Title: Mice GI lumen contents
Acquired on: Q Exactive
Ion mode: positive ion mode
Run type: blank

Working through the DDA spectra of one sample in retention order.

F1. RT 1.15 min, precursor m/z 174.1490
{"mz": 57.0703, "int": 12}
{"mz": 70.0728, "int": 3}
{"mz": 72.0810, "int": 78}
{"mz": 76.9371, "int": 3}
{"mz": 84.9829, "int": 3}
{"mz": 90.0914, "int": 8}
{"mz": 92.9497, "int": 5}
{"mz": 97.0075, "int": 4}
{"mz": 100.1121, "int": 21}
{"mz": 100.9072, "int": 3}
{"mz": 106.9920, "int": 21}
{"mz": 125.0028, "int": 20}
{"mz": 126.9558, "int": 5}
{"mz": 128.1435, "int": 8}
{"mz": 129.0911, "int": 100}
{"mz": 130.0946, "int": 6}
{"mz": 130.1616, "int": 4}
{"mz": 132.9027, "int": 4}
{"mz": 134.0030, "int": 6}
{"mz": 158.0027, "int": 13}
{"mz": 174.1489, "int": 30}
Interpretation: Ion C9H20NO2+, likely [M+H]+ of C9H19NO2; structure open.
Peak assignments: m/z 57.0703 C4H9+ loss of C5H11NO2; m/z 72.0810 C4H10N+ loss of C5H10O2; m/z 90.0914 C4H12NO+ loss of C5H8O; m/z 100.1121 C6H14N+ loss of C3H6O2; m/z 128.1435 C8H18N+ loss of CH2O2; m/z 129.0911 C7H13O2+ loss of C2H7N; m/z 174.1489 precursor
Ranked candidates for C9H19NO2 [M+H]+: 2-(dimethylamino)ethyl 3-methylbutanoate, CC(C)CC(=O)OCCN(C)C: 0.09; 2-(dimethylamino)ethyl 2-methylbutanoate, CCC(C)C(=O)OCCN(C)C: 0.05; 2-(ethylamino)ethyl 3-methylbutanoate, CCNCCOC(=O)CC(C)C: 0.04; 1-(dimethylamino)ethyl pentanoate, CCCCC(=O)OC(C)N(C)C: 0.04; something else: 0.78

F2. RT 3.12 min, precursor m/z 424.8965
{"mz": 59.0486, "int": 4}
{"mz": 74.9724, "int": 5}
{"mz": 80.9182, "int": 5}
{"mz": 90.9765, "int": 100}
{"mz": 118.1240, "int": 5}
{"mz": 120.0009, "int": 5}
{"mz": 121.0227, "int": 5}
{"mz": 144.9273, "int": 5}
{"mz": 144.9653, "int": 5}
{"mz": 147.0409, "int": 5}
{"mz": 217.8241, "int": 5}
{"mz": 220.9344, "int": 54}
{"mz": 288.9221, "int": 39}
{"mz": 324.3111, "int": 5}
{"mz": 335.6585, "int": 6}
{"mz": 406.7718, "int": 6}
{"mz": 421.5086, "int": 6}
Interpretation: Not annotated.

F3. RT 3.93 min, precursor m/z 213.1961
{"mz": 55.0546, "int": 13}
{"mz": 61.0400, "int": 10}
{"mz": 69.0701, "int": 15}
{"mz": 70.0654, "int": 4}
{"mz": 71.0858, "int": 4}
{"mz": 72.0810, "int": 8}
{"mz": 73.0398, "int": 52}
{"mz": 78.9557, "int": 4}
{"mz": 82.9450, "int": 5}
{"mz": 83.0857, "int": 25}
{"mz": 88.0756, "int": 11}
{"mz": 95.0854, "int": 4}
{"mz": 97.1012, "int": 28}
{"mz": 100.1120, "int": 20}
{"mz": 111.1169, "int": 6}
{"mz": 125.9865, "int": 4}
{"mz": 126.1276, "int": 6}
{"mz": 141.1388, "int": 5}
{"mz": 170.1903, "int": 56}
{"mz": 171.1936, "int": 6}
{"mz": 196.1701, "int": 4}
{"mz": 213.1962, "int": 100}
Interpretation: Ion C12H25N2O+, likely [M+H]+ of C12H24N2O; structure open.
Peak assignments: m/z 55.0546 C4H7+ loss of C8H18N2O; m/z 69.0701 C5H9+ loss of C7H16N2O; m/z 70.0654 C4H8N+ loss of C8H17NO; m/z 71.0858 C5H11+ loss of C7H14N2O; m/z 72.0810 C4H10N+ loss of C8H15NO; m/z 73.0398 C2H5N2O+ loss of C10H20; m/z 83.0857 C6H11+ loss of C6H14N2O; m/z 88.0756 C4H10NO+ loss of C8H15N; m/z 95.0854 C7H11+ loss of C5H14N2O; m/z 97.1012 C7H13+ loss of C5H12N2O; m/z 100.1120 C6H14N+ loss of C6H11NO; m/z 111.1169 C8H15+ loss of C4H10N2O; m/z 126.1276 C8H16N+ loss of C4H9NO; m/z 141.1388 C8H17N2+ loss of C4H8O; m/z 170.1903 C11H24N+ loss of HNCO; m/z 196.1701 C12H22NO+ loss of NH3; m/z 213.1962 precursor
Ranked candidates for C12H24N2O [M+H]+: C=CCCCCCCCCCNC(N)=O (in silico): 0.07; 5-nonyl-4,5-dihydro-1,3-oxazol-2-amine, CCCCCCCCCC1CN=C(N)O1: 0.03; something else: 0.90

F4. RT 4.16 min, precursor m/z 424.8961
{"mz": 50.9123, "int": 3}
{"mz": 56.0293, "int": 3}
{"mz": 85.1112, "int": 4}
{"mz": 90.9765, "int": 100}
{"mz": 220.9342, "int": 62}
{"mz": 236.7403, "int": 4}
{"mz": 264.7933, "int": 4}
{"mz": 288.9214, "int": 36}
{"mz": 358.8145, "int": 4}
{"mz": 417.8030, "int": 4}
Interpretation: Unknown.

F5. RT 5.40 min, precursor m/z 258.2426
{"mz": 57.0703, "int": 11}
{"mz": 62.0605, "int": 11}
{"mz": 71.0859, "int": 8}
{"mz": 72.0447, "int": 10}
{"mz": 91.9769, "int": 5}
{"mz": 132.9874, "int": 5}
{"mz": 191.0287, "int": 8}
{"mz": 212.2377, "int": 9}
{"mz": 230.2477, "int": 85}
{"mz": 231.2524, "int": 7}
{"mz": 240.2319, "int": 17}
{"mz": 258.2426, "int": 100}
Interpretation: Ion C15H32NO2+, likely [M+H]+ of C15H31NO2; structure open.
Peak assignments: m/z 57.0703 C4H9+; m/z 62.0605 C2H8NO+ loss of C13H24O; m/z 71.0859 C5H11+ loss of C10H21NO2; m/z 72.0447 C3H6NO+ loss of C12H26O; m/z 212.2377 C14H30N+ loss of CH2O2; m/z 230.2477 C14H32NO+ loss of CO; m/z 240.2319 C15H30NO+ loss of H2O; m/z 258.2426 precursor
Ranked candidates for C15H31NO2 [M+H]+: CCCCCCCCCCCCN(C=O)CCO (in silico): 0.20; something else: 0.80

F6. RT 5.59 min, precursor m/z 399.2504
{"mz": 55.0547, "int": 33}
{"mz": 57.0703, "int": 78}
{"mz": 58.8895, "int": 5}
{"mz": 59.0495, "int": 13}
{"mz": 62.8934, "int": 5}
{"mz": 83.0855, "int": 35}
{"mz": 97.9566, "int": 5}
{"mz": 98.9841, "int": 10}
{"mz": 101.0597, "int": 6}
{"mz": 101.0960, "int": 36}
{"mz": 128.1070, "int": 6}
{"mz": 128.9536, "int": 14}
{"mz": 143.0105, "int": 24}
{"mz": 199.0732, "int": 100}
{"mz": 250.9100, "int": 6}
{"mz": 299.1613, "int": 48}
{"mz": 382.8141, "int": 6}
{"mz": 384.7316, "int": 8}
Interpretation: The ion is C18H40O7P+. Class: Organic phosphoric acids and derivatives.
Peak assignments: m/z 55.0547 C4H7+; m/z 57.0703 C4H9+; m/z 59.0495 C3H7O+; m/z 83.0855 C6H11+; m/z 98.9841 H4O4P+; m/z 101.0597 C5H9O2+; m/z 101.0960 C6H13O+; m/z 143.0105 C2H8O5P+; m/z 199.0732 C6H16O5P+; m/z 299.1613 C12H28O6P+ loss of C6H12O

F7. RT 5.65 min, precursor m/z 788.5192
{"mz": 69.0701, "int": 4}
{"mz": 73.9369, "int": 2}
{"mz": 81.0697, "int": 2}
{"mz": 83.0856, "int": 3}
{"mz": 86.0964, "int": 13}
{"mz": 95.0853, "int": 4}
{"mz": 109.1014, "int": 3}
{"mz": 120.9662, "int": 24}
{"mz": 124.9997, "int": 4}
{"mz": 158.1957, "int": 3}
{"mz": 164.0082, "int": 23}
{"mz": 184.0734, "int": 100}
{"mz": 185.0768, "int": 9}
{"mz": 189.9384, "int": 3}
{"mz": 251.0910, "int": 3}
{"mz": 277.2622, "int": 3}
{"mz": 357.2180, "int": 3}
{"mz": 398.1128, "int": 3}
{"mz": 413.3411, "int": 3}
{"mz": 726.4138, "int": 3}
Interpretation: The ion is C43H76NNaO8P+. Class: Glycerophospholipids. This ion alone may not settle the call.
Peak assignments: m/z 86.0964 C5H12N+; m/z 95.0853 C7H11+; m/z 164.0082 C2H8NNaO4P+

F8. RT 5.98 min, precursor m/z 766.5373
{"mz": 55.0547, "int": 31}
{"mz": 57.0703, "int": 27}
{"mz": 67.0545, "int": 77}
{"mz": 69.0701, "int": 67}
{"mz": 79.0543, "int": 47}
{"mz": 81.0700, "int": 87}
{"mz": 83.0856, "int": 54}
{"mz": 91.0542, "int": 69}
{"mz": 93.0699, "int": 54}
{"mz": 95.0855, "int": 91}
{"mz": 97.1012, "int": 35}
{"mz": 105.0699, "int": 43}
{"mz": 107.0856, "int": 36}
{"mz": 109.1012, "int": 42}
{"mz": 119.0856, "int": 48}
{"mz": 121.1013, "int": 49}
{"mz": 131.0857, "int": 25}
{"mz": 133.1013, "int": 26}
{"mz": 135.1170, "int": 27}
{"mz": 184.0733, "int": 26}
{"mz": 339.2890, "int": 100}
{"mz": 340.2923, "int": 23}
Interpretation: The ion is C43H77NO8P+. Class: Glycerophospholipids.
Peak assignments: m/z 55.0547 C4H7+; m/z 57.0703 C4H9+; m/z 67.0545 C5H7+; m/z 69.0701 C5H9+; m/z 79.0543 C6H7+; m/z 81.0700 C6H9+; m/z 83.0856 C6H11+; m/z 91.0542 C7H7+; m/z 93.0699 C7H9+; m/z 95.0855 C7H11+; m/z 97.1012 C7H13+; m/z 105.0699 C8H9+; m/z 107.0856 C8H11+; m/z 109.1012 C8H13+; m/z 119.0856 C9H11+; m/z 121.1013 C9H13+; m/z 131.0857 C10H11+; m/z 133.1013 C10H13+; m/z 135.1170 C10H15+; m/z 184.0733 C5H15NO4P+; m/z 339.2890 C21H39O3+

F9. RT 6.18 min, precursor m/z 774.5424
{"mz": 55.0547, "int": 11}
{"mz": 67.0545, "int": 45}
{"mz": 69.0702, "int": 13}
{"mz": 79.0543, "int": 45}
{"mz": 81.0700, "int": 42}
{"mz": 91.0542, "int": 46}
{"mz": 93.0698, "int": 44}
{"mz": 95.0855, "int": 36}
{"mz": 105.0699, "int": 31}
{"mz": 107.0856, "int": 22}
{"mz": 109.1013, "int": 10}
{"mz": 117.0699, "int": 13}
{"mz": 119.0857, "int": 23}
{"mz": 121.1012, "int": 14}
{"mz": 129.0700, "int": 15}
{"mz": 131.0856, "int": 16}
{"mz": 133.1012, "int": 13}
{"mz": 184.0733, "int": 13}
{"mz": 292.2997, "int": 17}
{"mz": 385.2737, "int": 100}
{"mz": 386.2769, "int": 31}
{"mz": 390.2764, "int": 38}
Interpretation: The ion is C45H77NO7P+. Class: Glycerophospholipids.
Peak assignments: m/z 55.0547 C4H7+; m/z 67.0545 C5H7+; m/z 69.0702 C5H9+; m/z 79.0543 C6H7+; m/z 81.0700 C6H9+; m/z 91.0542 C7H7+; m/z 93.0698 C7H9+; m/z 95.0855 C7H11+; m/z 105.0699 C8H9+; m/z 107.0856 C8H11+; m/z 109.1013 C8H13+; m/z 117.0699 C9H9+; m/z 119.0857 C9H11+; m/z 121.1012 C9H13+; m/z 129.0700 C10H9+; m/z 131.0856 C10H11+; m/z 133.1012 C10H13+; m/z 184.0733 C5H15NO4P+; m/z 292.2997 C20H38N+; m/z 385.2737 C25H37O3+; m/z 390.2764 C20H41NO4P+

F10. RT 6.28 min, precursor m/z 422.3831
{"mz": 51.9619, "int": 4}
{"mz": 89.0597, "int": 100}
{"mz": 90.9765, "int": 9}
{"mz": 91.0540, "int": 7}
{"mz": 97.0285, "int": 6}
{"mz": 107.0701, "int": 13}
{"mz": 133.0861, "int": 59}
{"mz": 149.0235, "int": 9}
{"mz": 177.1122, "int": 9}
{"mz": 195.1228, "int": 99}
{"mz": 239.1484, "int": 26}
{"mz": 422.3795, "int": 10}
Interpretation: Ion C23H52NO5+, likely [M+NH4]+ of C23H48O5; structure open.
Peak assignments: m/z 91.0540 C7H7+; m/z 97.0285 C5H5O2+; m/z 107.0701 C4H11O3+; m/z 195.1228 C8H19O5+; m/z 422.3795 precursor
Ranked candidates for C23H48O5 [M+NH4]+: 2-[2-[2-(2-pentadecoxyethoxy)ethoxy]ethoxy]ethanol, CCCCCCCCCCCCCCCOCCOCCOCCOCCO: 0.48; something else: 0.52

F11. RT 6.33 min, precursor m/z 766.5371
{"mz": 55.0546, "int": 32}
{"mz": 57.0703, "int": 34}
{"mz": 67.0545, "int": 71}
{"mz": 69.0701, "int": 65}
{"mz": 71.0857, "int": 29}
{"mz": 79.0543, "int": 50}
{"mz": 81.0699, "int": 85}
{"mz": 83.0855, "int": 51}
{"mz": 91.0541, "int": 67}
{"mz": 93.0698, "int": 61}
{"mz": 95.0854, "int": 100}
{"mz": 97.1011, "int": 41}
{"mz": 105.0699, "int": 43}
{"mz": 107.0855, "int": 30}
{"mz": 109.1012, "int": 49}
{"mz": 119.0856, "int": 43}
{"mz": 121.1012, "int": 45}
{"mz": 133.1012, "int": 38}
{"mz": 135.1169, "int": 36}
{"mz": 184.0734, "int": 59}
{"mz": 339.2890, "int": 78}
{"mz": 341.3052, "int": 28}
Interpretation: The ion is C43H77NO8P+. Class: Glycerophospholipids.
Peak assignments: m/z 55.0546 C4H7+; m/z 57.0703 C4H9+; m/z 67.0545 C5H7+; m/z 69.0701 C5H9+; m/z 71.0857 C5H11+; m/z 79.0543 C6H7+; m/z 81.0699 C6H9+; m/z 83.0855 C6H11+; m/z 91.0541 C7H7+; m/z 93.0698 C7H9+; m/z 95.0854 C7H11+; m/z 97.1011 C7H13+; m/z 105.0699 C8H9+; m/z 107.0855 C8H11+; m/z 109.1012 C8H13+; m/z 119.0856 C9H11+; m/z 121.1012 C9H13+; m/z 133.1012 C10H13+; m/z 135.1169 C10H15+; m/z 184.0734 C5H15NO4P+; m/z 339.2890 C21H39O3+; m/z 341.3052 C21H41O3+

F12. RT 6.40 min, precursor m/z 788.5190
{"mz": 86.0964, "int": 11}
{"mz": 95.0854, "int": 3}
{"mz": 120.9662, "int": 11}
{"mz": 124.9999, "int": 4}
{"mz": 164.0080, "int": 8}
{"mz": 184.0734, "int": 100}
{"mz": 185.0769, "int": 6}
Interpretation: The ion is C43H76NNaO8P+. Class: Glycerophospholipids. This ion alone may not settle the call.
Peak assignments: m/z 86.0964 C5H12N+; m/z 164.0080 C2H8NNaO4P+

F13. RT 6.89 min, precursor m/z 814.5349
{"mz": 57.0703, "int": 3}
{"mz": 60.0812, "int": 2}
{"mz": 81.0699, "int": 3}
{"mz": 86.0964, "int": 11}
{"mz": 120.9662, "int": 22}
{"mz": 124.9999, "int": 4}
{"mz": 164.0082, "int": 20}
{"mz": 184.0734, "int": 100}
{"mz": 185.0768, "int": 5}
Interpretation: The ion is C45H78NNaO8P+. Class: Glycerophospholipids. This ion alone may not settle the call.
Peak assignments: m/z 86.0964 C5H12N+; m/z 164.0082 C2H8NNaO4P+

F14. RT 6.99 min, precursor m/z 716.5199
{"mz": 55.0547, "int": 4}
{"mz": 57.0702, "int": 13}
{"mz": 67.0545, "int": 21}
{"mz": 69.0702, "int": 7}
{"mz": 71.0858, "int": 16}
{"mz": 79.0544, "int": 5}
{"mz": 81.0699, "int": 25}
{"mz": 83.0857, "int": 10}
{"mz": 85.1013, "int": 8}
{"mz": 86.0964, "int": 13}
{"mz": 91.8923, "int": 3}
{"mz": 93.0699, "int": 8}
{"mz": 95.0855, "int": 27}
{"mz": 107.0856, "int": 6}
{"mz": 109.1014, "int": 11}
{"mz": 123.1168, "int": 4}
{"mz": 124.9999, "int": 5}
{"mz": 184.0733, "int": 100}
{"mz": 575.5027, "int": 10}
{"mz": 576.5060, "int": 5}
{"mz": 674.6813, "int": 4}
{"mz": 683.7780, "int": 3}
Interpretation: The ion is C39H75NO8P+. Class: Glycerophospholipids.
Peak assignments: m/z 55.0547 C4H7+; m/z 57.0702 C4H9+; m/z 67.0545 C5H7+; m/z 69.0702 C5H9+; m/z 71.0858 C5H11+; m/z 79.0544 C6H7+; m/z 81.0699 C6H9+; m/z 83.0857 C6H11+; m/z 85.1013 C6H13+; m/z 86.0964 C5H12N+; m/z 93.0699 C7H9+; m/z 95.0855 C7H11+; m/z 107.0856 C8H11+; m/z 109.1014 C8H13+; m/z 123.1168 C9H15+; m/z 124.9999 C2H6O4P+; m/z 184.0733 C5H15NO4P+; m/z 575.5027 C37H67O4+ loss of C2H8NO4P

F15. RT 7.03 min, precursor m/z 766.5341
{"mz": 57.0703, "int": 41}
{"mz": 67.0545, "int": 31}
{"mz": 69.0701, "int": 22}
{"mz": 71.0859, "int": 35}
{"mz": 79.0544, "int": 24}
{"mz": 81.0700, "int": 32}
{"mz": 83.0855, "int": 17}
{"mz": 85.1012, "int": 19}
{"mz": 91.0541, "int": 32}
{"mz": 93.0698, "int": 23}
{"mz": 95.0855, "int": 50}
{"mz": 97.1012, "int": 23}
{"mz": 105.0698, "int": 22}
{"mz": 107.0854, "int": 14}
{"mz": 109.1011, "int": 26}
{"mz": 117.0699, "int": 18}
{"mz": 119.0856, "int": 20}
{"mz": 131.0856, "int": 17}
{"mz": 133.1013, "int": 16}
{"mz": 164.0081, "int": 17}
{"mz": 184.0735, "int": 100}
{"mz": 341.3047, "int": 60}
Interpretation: Ion C43H77NO8P+, likely [M+H]+ of C43H76NO8P; structure open. Class: Glycerophospholipids.
Peak assignments: m/z 57.0703 C4H9+; m/z 67.0545 C5H7+; m/z 69.0701 C5H9+; m/z 71.0859 C5H11+; m/z 79.0544 C6H7+; m/z 81.0700 C6H9+; m/z 83.0855 C6H11+; m/z 85.1012 C6H13+; m/z 91.0541 C7H7+; m/z 93.0698 C7H9+; m/z 95.0855 C7H11+; m/z 97.1012 C7H13+; m/z 105.0698 C8H9+; m/z 107.0854 C8H11+; m/z 109.1011 C8H13+; m/z 117.0699 C9H9+; m/z 119.0856 C9H11+; m/z 131.0856 C10H11+; m/z 133.1013 C10H13+; m/z 184.0735 C5H15NO4P+; m/z 341.3047 C21H41O3+

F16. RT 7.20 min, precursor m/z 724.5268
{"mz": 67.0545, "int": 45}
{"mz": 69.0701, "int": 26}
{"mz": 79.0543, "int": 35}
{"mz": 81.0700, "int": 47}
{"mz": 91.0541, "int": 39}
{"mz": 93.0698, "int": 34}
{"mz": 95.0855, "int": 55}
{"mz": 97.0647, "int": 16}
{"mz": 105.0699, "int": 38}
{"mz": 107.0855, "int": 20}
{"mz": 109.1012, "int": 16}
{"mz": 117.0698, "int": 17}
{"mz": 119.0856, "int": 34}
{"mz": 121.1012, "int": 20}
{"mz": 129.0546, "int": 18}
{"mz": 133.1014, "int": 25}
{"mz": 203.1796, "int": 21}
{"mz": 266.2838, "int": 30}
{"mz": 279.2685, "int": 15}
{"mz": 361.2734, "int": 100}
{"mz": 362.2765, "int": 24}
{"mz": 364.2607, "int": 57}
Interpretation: The ion is C41H75NO7P+. Class: Glycerophospholipids.
Peak assignments: m/z 67.0545 C5H7+; m/z 69.0701 C5H9+; m/z 79.0543 C6H7+; m/z 81.0700 C6H9+; m/z 91.0541 C7H7+; m/z 93.0698 C7H9+; m/z 95.0855 C7H11+; m/z 97.0647 C6H9O+; m/z 105.0699 C8H9+; m/z 107.0855 C8H11+; m/z 109.1012 C8H13+; m/z 117.0698 C9H9+; m/z 119.0856 C9H11+; m/z 121.1012 C9H13+; m/z 129.0546 C6H9O3+; m/z 133.1014 C10H13+; m/z 203.1796 C15H23+; m/z 266.2838 C18H36N+; m/z 279.2685 C19H35O+; m/z 361.2734 C23H37O3+; m/z 364.2607 C18H39NO4P+

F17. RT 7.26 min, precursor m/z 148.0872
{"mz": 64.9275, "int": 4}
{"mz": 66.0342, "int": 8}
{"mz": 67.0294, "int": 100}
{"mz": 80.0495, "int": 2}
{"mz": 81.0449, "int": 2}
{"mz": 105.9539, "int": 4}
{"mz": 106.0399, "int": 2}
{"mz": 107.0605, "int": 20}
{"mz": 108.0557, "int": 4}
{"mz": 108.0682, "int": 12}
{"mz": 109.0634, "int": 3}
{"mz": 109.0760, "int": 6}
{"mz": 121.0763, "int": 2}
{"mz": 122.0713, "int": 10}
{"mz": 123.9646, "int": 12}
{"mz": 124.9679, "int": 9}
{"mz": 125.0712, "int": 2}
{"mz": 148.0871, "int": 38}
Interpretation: The ion is C8H10N3+.
Peak assignments: m/z 66.0342 C4H4N+ loss of C4H6N2; m/z 67.0294 C3H3N2+ loss of C5H7N; m/z 107.0605 C6H7N2+ loss of C2H3N; m/z 108.0557 C5H6N3+ loss of C3H4; m/z 108.0682 C6H8N2+•; m/z 109.0760 C6H9N2+ loss of C2HN; m/z 122.0713 C6H8N3+ loss of C2H2; m/z 148.0871 precursor

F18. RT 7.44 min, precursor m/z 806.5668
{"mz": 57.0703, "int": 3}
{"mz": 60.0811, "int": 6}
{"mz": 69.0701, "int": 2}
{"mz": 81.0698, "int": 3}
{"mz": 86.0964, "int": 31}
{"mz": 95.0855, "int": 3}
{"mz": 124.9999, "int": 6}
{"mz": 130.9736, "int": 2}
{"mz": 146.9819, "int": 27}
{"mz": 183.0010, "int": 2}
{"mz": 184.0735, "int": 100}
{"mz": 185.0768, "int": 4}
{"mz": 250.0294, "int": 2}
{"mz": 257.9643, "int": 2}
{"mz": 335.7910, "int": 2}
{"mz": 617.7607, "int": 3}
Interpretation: [M+H]+ of PC 38:6, C46H80NO8P.
Peak assignments: m/z 60.0811 C3H10N+; m/z 86.0964 C5H12N+; m/z 124.9999 C2H6O4P+; m/z 184.0735 C5H15NO4P+

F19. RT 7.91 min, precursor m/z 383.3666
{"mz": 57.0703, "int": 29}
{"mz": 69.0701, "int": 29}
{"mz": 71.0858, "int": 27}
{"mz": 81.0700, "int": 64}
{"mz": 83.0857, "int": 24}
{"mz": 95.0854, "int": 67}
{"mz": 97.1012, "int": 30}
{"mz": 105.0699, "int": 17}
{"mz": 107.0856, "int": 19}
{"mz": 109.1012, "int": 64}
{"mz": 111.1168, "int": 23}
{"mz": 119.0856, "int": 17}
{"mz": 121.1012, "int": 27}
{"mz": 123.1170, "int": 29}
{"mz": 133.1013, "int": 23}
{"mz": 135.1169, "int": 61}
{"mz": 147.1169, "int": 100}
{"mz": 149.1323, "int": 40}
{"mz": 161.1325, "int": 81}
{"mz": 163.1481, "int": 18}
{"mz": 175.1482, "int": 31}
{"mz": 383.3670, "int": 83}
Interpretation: The ion is C28H47+.
Peak assignments: m/z 57.0703 C4H9+; m/z 69.0701 C5H9+; m/z 71.0858 C5H11+; m/z 81.0700 C6H9+; m/z 83.0857 C6H11+; m/z 95.0854 C7H11+; m/z 97.1012 C7H13+; m/z 105.0699 C8H9+; m/z 107.0856 C8H11+; m/z 109.1012 C8H13+; m/z 111.1168 C8H15+; m/z 119.0856 C9H11+; m/z 121.1012 C9H13+; m/z 123.1170 C9H15+; m/z 133.1013 C10H13+; m/z 135.1169 C10H15+; m/z 147.1169 C11H15+; m/z 149.1323 C11H17+; m/z 161.1325 C12H17+; m/z 163.1481 C12H19+; m/z 175.1482 C13H19+; m/z 383.3670 precursor
Ranked candidates: Campesterol, CC(C)C(C)CCC(C)C1CCC2C3CC=C4CC(O)CCC4(C)C3CCC12C as [M+H-H2O]+: 0.26; 6alpha-hydroxycampestanol, CC(C)C(C)CCC(C)C1CCC2C3CC(O)C4CC(O)CCC4(C)C3CCC12C as [M+H-2H2O]+: 0.04; something else: 0.70
